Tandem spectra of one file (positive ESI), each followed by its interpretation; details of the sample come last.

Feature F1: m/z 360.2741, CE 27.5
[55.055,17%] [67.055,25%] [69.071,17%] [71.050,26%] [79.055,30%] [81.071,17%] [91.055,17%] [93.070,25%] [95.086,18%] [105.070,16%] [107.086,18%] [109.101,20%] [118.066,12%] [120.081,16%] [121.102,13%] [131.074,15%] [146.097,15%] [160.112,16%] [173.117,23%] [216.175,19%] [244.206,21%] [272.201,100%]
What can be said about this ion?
Composition C19H38NO5+; not identified further. Estimated probability 0.99.
Fragment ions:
m/z 272.201 C18H26NO+ (loss of CH12O4)
m/z 244.206 C17H26N+
m/z 173.117 C9H17O3+
m/z 160.112 C11H14N+
m/z 121.102 C9H13+
m/z 109.101 C8H13+
m/z 107.086 C8H11+
m/z 105.070 C8H9+
m/z 95.086 C7H11+
m/z 93.070 C7H9+
m/z 91.055 C7H7+
m/z 81.071 C6H9+
m/z 79.055 C6H7+
m/z 71.050 C4H7O+
m/z 69.071 C5H9+
m/z 67.055 C5H7+
m/z 55.055 C4H7+

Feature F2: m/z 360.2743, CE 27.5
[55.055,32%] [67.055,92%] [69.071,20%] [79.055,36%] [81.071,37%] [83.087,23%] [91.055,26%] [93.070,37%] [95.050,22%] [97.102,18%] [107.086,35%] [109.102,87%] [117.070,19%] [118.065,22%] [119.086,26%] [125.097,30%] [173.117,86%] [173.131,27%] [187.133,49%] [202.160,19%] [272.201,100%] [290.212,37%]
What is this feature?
Composition C19H38NO5+; not identified further. Estimated probability 0.99.
Fragment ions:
m/z 290.212 C18H28NO2+ (loss of CH10O3)
m/z 272.201 C18H26NO+ (loss of CH12O4)
m/z 187.133 C10H19O3+
m/z 173.117 C9H17O3+
m/z 125.097 C8H13O+
m/z 119.086 C9H11+
m/z 117.070 C9H9+
m/z 109.102 C8H13+
m/z 107.086 C8H11+
m/z 97.102 C7H13+
m/z 93.070 C7H9+
m/z 91.055 C7H7+
m/z 83.087 C6H11+
m/z 81.071 C6H9+
m/z 79.055 C6H7+
m/z 69.071 C5H9+
m/z 67.055 C5H7+
m/z 55.055 C4H7+

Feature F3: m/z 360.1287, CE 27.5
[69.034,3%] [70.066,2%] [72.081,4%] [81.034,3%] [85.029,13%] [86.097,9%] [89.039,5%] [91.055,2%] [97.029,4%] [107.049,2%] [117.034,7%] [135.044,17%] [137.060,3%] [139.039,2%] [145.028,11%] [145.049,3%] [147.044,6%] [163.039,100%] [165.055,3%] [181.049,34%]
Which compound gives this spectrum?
Composition C15H22NO9+; not identified further. Class: Organooxygen compounds. Estimated probability 1.00.
Fragment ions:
m/z 181.049 C9H9O4+
m/z 163.039 C9H7O3+
m/z 147.044 C9H7O2+
m/z 145.028 C9H5O2+
m/z 135.044 C8H7O2+
m/z 117.034 C8H5O+
m/z 89.039 C7H5+
m/z 85.029 C4H5O2+

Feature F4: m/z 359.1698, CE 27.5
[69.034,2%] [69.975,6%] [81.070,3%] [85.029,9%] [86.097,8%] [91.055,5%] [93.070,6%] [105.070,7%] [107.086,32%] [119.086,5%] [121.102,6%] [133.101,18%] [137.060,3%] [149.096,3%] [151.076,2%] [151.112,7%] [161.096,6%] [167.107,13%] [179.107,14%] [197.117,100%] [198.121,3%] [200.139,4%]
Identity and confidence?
Likely formula C17H26O8 ([M+H]+, ion C17H27O8+). Estimated probability 0.97.
Fragment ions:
m/z 197.117 C11H17O3+
m/z 179.107 C11H15O2+
m/z 167.107 C10H15O2+
m/z 161.096 C11H13O+
m/z 151.112 C10H15O+
m/z 133.101 C10H13+
m/z 121.102 C9H13+
m/z 119.086 C9H11+
m/z 107.086 C8H11+
m/z 105.070 C8H9+
m/z 93.070 C7H9+
m/z 91.055 C7H7+
m/z 85.029 C4H5O2+

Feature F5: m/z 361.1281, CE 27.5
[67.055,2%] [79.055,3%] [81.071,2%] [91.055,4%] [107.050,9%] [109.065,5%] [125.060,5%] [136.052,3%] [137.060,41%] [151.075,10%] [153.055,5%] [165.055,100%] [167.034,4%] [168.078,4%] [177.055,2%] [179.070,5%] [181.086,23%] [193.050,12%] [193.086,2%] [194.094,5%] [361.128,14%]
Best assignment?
Likely formula C19H20O7 ([M+H]+, ion C19H21O7+). Estimated probability 0.85.
Fragment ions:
m/z 361.128 C19H21O7+ precursor
m/z 193.050 C10H9O4+
m/z 181.086 C10H13O3+
m/z 179.070 C10H11O3+
m/z 165.055 C9H9O3+
m/z 153.055 C8H9O3+
m/z 151.075 C9H11O2+
m/z 137.060 C8H9O2+
m/z 125.060 C7H9O2+
m/z 109.065 C7H9O+
m/z 107.050 C7H7O+
Chance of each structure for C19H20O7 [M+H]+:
12% COc1cc(O)c2c(c1)OCC(c1cc(OC)c(OC)cc1OC)C2=O (in silico)
8% COc1cc(O)c2c(c1)OCC(c1ccc(OC)c(OC)c1OC)C2=O (in silico)
80% something else

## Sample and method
Species named by the depositors: Sesbania cannabina
Instrument: Q Exactive
Project: Reference metabolome of Sesbania cannabina, several tissues, redundant spectra removed
